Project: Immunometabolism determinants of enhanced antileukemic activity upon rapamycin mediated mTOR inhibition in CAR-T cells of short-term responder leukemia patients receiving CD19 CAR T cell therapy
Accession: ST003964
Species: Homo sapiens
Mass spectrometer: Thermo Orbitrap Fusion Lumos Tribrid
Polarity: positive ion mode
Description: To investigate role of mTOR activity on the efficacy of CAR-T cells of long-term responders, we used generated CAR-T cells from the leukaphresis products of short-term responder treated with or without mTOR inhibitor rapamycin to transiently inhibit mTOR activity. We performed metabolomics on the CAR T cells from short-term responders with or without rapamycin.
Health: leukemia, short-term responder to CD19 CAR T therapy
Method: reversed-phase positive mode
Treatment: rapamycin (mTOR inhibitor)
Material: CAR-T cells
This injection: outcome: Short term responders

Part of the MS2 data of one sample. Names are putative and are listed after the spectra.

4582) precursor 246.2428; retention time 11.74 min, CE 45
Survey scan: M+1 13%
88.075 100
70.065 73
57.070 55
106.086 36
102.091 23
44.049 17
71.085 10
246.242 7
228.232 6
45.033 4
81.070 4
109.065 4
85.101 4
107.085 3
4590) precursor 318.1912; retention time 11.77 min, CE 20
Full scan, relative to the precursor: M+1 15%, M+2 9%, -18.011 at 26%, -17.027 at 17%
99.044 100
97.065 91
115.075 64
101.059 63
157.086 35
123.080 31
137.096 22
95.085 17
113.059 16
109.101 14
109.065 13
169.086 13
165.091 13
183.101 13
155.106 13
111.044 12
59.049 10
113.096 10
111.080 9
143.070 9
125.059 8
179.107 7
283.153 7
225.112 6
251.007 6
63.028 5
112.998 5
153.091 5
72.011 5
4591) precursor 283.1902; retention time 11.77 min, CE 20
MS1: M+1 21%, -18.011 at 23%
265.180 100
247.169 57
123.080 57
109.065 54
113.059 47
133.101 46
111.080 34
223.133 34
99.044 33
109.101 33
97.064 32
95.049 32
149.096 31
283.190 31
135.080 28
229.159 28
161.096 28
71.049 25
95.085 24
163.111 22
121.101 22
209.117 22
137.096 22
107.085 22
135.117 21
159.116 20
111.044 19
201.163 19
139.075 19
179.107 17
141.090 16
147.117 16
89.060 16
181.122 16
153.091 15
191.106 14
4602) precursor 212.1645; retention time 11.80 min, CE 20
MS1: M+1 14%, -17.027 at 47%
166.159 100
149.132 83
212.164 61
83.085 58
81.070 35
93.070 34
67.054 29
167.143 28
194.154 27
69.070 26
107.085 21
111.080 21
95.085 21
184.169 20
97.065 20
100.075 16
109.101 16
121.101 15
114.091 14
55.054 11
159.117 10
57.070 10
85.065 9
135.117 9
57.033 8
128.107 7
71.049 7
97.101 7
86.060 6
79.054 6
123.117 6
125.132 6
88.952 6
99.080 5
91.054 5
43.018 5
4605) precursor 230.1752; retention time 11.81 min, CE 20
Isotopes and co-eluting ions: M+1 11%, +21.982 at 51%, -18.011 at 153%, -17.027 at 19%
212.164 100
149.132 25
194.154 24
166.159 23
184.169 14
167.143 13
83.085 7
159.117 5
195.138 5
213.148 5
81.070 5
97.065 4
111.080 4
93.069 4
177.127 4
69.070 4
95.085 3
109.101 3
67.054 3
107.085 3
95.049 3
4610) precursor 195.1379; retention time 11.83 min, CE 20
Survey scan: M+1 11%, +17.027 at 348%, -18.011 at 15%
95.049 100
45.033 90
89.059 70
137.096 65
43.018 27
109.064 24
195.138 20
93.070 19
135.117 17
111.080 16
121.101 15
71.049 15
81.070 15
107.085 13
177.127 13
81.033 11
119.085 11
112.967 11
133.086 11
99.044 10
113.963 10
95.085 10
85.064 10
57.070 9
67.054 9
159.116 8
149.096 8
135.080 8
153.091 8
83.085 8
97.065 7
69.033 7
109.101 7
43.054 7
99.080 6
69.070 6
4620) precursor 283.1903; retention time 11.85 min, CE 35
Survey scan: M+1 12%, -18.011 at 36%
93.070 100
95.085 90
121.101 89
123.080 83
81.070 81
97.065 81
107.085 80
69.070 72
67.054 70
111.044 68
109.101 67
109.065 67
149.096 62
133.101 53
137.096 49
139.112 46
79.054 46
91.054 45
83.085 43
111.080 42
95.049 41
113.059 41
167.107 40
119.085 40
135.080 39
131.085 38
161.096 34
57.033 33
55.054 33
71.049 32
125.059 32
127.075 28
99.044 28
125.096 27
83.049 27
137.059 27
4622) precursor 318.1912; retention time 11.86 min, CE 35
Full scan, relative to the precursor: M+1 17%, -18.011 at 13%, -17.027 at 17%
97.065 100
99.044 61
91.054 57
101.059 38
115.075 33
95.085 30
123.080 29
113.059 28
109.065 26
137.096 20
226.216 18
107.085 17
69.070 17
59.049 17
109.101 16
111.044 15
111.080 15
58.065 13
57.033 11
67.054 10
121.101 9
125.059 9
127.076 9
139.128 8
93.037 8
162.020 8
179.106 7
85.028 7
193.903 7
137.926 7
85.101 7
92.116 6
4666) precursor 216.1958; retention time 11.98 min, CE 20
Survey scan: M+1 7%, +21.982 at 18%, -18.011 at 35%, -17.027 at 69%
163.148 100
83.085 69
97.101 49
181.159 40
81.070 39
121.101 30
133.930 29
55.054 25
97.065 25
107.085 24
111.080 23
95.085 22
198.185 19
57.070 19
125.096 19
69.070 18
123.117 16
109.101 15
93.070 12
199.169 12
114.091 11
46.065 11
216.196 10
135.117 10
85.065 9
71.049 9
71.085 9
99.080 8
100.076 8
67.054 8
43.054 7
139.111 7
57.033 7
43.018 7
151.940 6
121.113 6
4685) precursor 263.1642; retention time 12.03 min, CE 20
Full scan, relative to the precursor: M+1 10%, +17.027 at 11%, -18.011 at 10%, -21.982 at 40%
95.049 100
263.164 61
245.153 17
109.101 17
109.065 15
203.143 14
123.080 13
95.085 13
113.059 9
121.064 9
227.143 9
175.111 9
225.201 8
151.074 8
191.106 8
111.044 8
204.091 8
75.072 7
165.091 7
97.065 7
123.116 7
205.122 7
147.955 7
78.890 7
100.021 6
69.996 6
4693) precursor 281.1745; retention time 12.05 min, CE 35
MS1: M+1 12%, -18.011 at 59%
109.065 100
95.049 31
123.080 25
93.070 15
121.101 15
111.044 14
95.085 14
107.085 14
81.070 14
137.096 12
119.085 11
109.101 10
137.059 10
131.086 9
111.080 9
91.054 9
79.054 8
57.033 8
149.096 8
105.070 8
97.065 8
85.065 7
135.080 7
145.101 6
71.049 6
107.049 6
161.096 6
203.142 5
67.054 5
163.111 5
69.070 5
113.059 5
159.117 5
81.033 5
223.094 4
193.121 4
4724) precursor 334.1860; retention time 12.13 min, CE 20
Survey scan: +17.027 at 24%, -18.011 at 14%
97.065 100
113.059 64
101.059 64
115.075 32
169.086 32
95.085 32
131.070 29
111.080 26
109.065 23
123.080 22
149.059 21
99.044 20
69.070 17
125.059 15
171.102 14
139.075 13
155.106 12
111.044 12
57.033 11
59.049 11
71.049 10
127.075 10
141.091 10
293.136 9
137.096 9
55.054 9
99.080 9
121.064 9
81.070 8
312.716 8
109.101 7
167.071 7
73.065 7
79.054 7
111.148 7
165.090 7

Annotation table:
4582 (246.2428): Composition C14H32NO2+; not identified further.
Fragment ions: m/z 45.033 C2H5O+; m/z 57.070 C4H9+; m/z 71.085 C5H11+; m/z 228.232 C14H30NO+ loss of H2O; m/z 246.242 precursor
4590 (318.1912): Composition C15H28NO6+; not identified further.
Fragment ions: m/z 59.049 C3H7O+; m/z 95.085 C7H11+; m/z 97.065 C6H9O+; m/z 99.044 C5H7O2+; m/z 101.059 C5H9O2+; m/z 109.065 C7H9O+; m/z 109.101 C8H13+; m/z 111.044 C6H7O2+; m/z 111.080 C7H11O+; m/z 113.059 C6H9O2+; m/z 113.096 C7H13O+; m/z 115.075 C6H11O2+; m/z 123.080 C8H11O+; m/z 125.059 C7H9O2+; m/z 137.096 C9H13O+; m/z 143.070 C7H11O3+; m/z 153.091 C9H13O2+; m/z 155.106 C9H15O2+; m/z 157.086 C8H13O3+; m/z 165.091 C10H13O2+; m/z 169.086 C9H13O3+; m/z 183.101 C10H15O3+; m/z 225.112 C12H17O4+ loss of C3H11NO2; m/z 283.153 C15H23O5+ loss of H2O + NH3
4591 (283.1902): Likely formula C16H26O4 ([M+H]+, ion C16H27O4+).
Fragment ions: m/z 71.049 C4H7O+; m/z 95.049 C6H7O+; m/z 95.085 C7H11+; m/z 97.064 C6H9O+; m/z 99.044 C5H7O2+; m/z 107.085 C8H11+; m/z 109.065 C7H9O+; m/z 109.101 C8H13+; m/z 111.044 C6H7O2+; m/z 111.080 C7H11O+; m/z 113.059 C6H9O2+; m/z 121.101 C9H13+; m/z 123.080 C8H11O+; m/z 133.101 C10H13+; m/z 135.080 C9H11O+; m/z 135.117 C10H15+; m/z 137.096 C9H13O+; m/z 139.075 C8H11O2+; m/z 141.090 C8H13O2+; m/z 147.117 C11H15+; m/z 149.096 C10H13O+; m/z 153.091 C9H13O2+; m/z 163.111 C11H15O+; m/z 179.107 C11H15O2+; m/z 181.122 C11H17O2+; m/z 201.163 C15H21+ loss of CH6O4; m/z 209.117 C12H17O3+ loss of C4H10O; m/z 223.133 C13H19O3+ loss of C3H8O; m/z 229.159 C16H21O+ loss of 3 H2O; m/z 247.169 C16H23O2+ loss of 2 H2O; m/z 265.180 C16H25O3+ loss of H2O; m/z 283.190 precursor
4602 (212.1645): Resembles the [M+H-H2O]+ spectrum of Dodecanedioic acid (O=C(O)CCCCCCCCCCC(=O)O, m/z 213.1485); the precursor differs by +HN -O. That gives C12H22NO2+. Treat the relationship as a lead only. Possibly an in-source product of 4605.
Fragment ions: m/z 55.054 C4H7+; m/z 57.033 C3H5O+; m/z 57.070 C4H9+; m/z 67.054 C5H7+; m/z 69.070 C5H9+; m/z 71.049 C4H7O+; m/z 79.054 C6H7+; m/z 81.070 C6H9+; m/z 83.085 C6H11+; m/z 85.065 C5H9O+; m/z 91.054 C7H7+; m/z 93.070 C7H9+; m/z 95.085 C7H11+; m/z 97.065 C6H9O+; m/z 97.101 C7H13+; m/z 99.080 C6H11O+; m/z 107.085 C8H11+; m/z 109.101 C8H13+; m/z 111.080 C7H11O+; m/z 114.091 C6H12NO+ loss of C6H10O; m/z 121.101 C9H13+ loss of C3H9NO2; m/z 123.117 C9H15+ loss of C3H7NO2; m/z 125.132 C9H17+ loss of C3H5NO2; m/z 135.117 C10H15+ loss of C2H7NO2; m/z 149.132 C11H17+ loss of CH5NO2; m/z 159.117 C12H15+ loss of 2 H2O + NH3; m/z 166.159 C11H20N+ loss of CH2O2; m/z 167.143 C11H19O+ loss of CH3NO; m/z 212.164 precursor
4605 (230.1752): Likely formula C12H23NO3 ([M+H]+, ion C12H24NO3+). Likely class: Fatty Acyls.
Possible structures for C12H23NO3 [M+H]+ (probability): 12-amino-12-oxododecanoic acid, NC(=O)CCCCCCCCCCC(=O)O (in silico) 0.21; other 0.79
Fragment ions: m/z 81.070 C6H9+; m/z 83.085 C6H11+; m/z 93.069 C7H9+; m/z 97.065 C6H9O+; m/z 111.080 C7H11O+; m/z 149.132 C11H17+ loss of CH7NO3; m/z 159.117 C12H15+ loss of H9NO3; m/z 166.159 C11H20N+ loss of CH2O2 + H2O; m/z 167.143 C11H19O+ loss of CH5NO2; m/z 184.169 C11H22NO+ loss of CH2O2; m/z 194.154 C12H20NO+ loss of 2 H2O; m/z 195.138 C12H19O2+ loss of H2O + NH3; m/z 212.164 C12H22NO2+ loss of H2O; m/z 213.148 C12H21O3+ loss of NH3
4610 (195.1379): Likely formula C12H18O2 ([M+H]+, ion C12H19O2+).
Fragment ions: m/z 43.018 C2H3O+; m/z 43.054 C3H7+; m/z 45.033 C2H5O+; m/z 57.070 C4H9+; m/z 67.054 C5H7+; m/z 69.033 C4H5O+; m/z 69.070 C5H9+; m/z 71.049 C4H7O+; m/z 81.033 C5H5O+; m/z 81.070 C6H9+; m/z 83.085 C6H11+; m/z 85.064 C5H9O+; m/z 93.070 C7H9+; m/z 95.049 C6H7O+; m/z 95.085 C7H11+; m/z 97.065 C6H9O+ loss of C6H10O; m/z 99.044 C5H7O2+ loss of C7H12; m/z 99.080 C6H11O+ loss of C6H8O; m/z 107.085 C8H11+ loss of C4H8O2; m/z 109.064 C7H9O+ loss of C5H10O; m/z 109.101 C8H13+ loss of C4H6O2; m/z 111.080 C7H11O+ loss of C5H8O; m/z 119.085 C9H11+ loss of C3H8O2; m/z 121.101 C9H13+ loss of C3H6O2; m/z 135.080 C9H11O+ loss of C3H8O; m/z 135.117 C10H15+ loss of C2H4O2; m/z 137.096 C9H13O+ loss of C3H6O; m/z 149.096 C10H13O+ loss of C2H6O; m/z 153.091 C9H13O2+ loss of C3H6; m/z 159.116 C12H15+ loss of 2 H2O; m/z 177.127 C12H17O+ loss of H2O; m/z 195.138 precursor
4620 (283.1903): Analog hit: Sterebin A | CC(=O)C=CC1C(C)(O)C(O)C(O)C2C(C)(C)CCCC21C | [M+H]+ | delta -28.0313 | -C2H4. Ion C16H27O4+, neutral C16H26O4. The scaffold is a hypothesis.
Fragment ions: m/z 55.054 C4H7+; m/z 57.033 C3H5O+; m/z 67.054 C5H7+; m/z 69.070 C5H9+; m/z 71.049 C4H7O+; m/z 79.054 C6H7+; m/z 81.070 C6H9+; m/z 83.049 C5H7O+; m/z 83.085 C6H11+; m/z 91.054 C7H7+; m/z 93.070 C7H9+; m/z 95.049 C6H7O+; m/z 95.085 C7H11+; m/z 97.065 C6H9O+; m/z 99.044 C5H7O2+; m/z 107.085 C8H11+; m/z 109.065 C7H9O+; m/z 109.101 C8H13+; m/z 111.080 C7H11O+; m/z 119.085 C9H11+; m/z 121.101 C9H13+; m/z 123.080 C8H11O+; m/z 125.096 C8H13O+; m/z 131.085 C10H11+; m/z 133.101 C10H13+; m/z 135.080 C9H11O+; m/z 149.096 C10H13O+
4622 (318.1912): Composition C15H28NO6+; not identified further.
Fragment ions: m/z 57.033 C3H5O+; m/z 59.049 C3H7O+; m/z 67.054 C5H7+; m/z 69.070 C5H9+; m/z 85.028 C4H5O2+; m/z 85.101 C6H13+; m/z 91.054 C7H7+; m/z 95.085 C7H11+; m/z 97.065 C6H9O+; m/z 99.044 C5H7O2+; m/z 101.059 C5H9O2+; m/z 107.085 C8H11+; m/z 109.065 C7H9O+; m/z 109.101 C8H13+; m/z 111.044 C6H7O2+; m/z 111.080 C7H11O+; m/z 113.059 C6H9O2+; m/z 115.075 C6H11O2+; m/z 121.101 C9H13+; m/z 123.080 C8H11O+; m/z 125.059 C7H9O2+; m/z 127.076 C7H11O2+; m/z 137.096 C9H13O+
4666 (216.1958): Composition C12H26NO2+; not identified further.
Fragment ions: m/z 43.018 C2H3O+; m/z 43.054 C3H7+; m/z 46.065 C2H8N+; m/z 55.054 C4H7+; m/z 57.033 C3H5O+; m/z 57.070 C4H9+; m/z 67.054 C5H7+; m/z 69.070 C5H9+; m/z 71.049 C4H7O+; m/z 71.085 C5H11+; m/z 81.070 C6H9+; m/z 83.085 C6H11+; m/z 85.065 C5H9O+; m/z 93.070 C7H9+; m/z 95.085 C7H11+; m/z 97.065 C6H9O+; m/z 97.101 C7H13+; m/z 99.080 C6H11O+; m/z 100.076 C5H10NO+; m/z 107.085 C8H11+; m/z 109.101 C8H13+; m/z 111.080 C7H11O+; m/z 114.091 C6H12NO+; m/z 121.101 C9H13+ loss of C3H13NO2; m/z 123.117 C9H15+ loss of C3H11NO2; m/z 135.117 C10H15+ loss of C2H11NO2; m/z 139.111 C9H15O+ loss of C3H11NO; m/z 163.148 C12H19+ loss of 2 H2O + NH3; m/z 181.159 C12H21O+ loss of H2O + NH3; m/z 198.185 C12H24NO+ loss of H2O; m/z 199.169 C12H23O2+ loss of NH3; m/z 216.196 precursor
4685 (263.1642): Composition C16H23O3+; not identified further.
Fragment ions: m/z 95.049 C6H7O+; m/z 95.085 C7H11+; m/z 97.065 C6H9O+; m/z 109.065 C7H9O+; m/z 109.101 C8H13+; m/z 111.044 C6H7O2+; m/z 113.059 C6H9O2+; m/z 121.064 C8H9O+; m/z 123.080 C8H11O+; m/z 123.116 C9H15+; m/z 151.074 C9H11O2+; m/z 165.091 C10H13O2+ loss of C6H10O; m/z 175.111 C12H15O+ loss of C4H8O2; m/z 191.106 C12H15O2+ loss of C4H8O; m/z 203.143 C14H19O+ loss of C2H4O2; m/z 205.122 C13H17O2+ loss of C3H6O; m/z 227.143 C16H19O+ loss of 2 H2O; m/z 245.153 C16H21O2+ loss of H2O; m/z 263.164 precursor
4693 (281.1745): Composition C16H25O4+; not identified further.
Possible structures for C16H24O4 [M+H]+ (probability): CC1CCCC=CC2CC(O)CC2C(O)C=CC(=O)O1 0.07; 5-dehydrofumagillol, COC1C(=O)CCC2(CO2)C1C1(C)OC1CC=C(C)C 0.05; CC(C)C1=CC2OC3(CCC(=O)CC3)OOC2(C)CC1 0.05; other 0.83
Fragment ions: m/z 57.033 C3H5O+; m/z 67.054 C5H7+; m/z 69.070 C5H9+; m/z 71.049 C4H7O+; m/z 79.054 C6H7+; m/z 81.033 C5H5O+; m/z 81.070 C6H9+; m/z 85.065 C5H9O+; m/z 91.054 C7H7+; m/z 93.070 C7H9+; m/z 95.049 C6H7O+; m/z 95.085 C7H11+; m/z 97.065 C6H9O+; m/z 105.070 C8H9+; m/z 107.049 C7H7O+; m/z 107.085 C8H11+; m/z 109.065 C7H9O+; m/z 109.101 C8H13+; m/z 111.044 C6H7O2+; m/z 111.080 C7H11O+; m/z 113.059 C6H9O2+; m/z 119.085 C9H11+; m/z 121.101 C9H13+; m/z 123.080 C8H11O+; m/z 131.086 C10H11+; m/z 135.080 C9H11O+; m/z 137.059 C8H9O2+; m/z 137.096 C9H13O+; m/z 145.101 C11H13+; m/z 149.096 C10H13O+; m/z 159.117 C12H15+; m/z 161.096 C11H13O+; m/z 163.111 C11H15O+; m/z 193.121 C12H17O2+ loss of C4H8O2; m/z 203.142 C14H19O+ loss of C2H6O3
4724 (334.1860): Likely formula C15H24O7 ([M+NH4]+, ion C15H28NO7+).
Possible structures for C15H24O7 [M+NH4]+ (probability): CC1(C)OCC(C2OC(C)(C)OC2C2OC(C)(C)OC2=O)O1 0.11; other 0.89
Fragment ions: m/z 55.054 C4H7+; m/z 57.033 C3H5O+; m/z 59.049 C3H7O+; m/z 69.070 C5H9+; m/z 71.049 C4H7O+; m/z 73.065 C4H9O+; m/z 79.054 C6H7+; m/z 81.070 C6H9+; m/z 95.085 C7H11+; m/z 97.065 C6H9O+; m/z 99.044 C5H7O2+; m/z 99.080 C6H11O+; m/z 101.059 C5H9O2+; m/z 109.065 C7H9O+; m/z 109.101 C8H13+; m/z 111.044 C6H7O2+; m/z 111.080 C7H11O+; m/z 113.059 C6H9O2+; m/z 115.075 C6H11O2+; m/z 121.064 C8H9O+; m/z 123.080 C8H11O+; m/z 125.059 C7H9O2+; m/z 127.075 C7H11O2+; m/z 131.070 C6H11O3+; m/z 137.096 C9H13O+; m/z 139.075 C8H11O2+; m/z 141.091 C8H13O2+; m/z 149.059 C9H9O2+; m/z 155.106 C9H15O2+; m/z 165.090 C10H13O2+; m/z 169.086 C9H13O3+; m/z 171.102 C9H15O3+
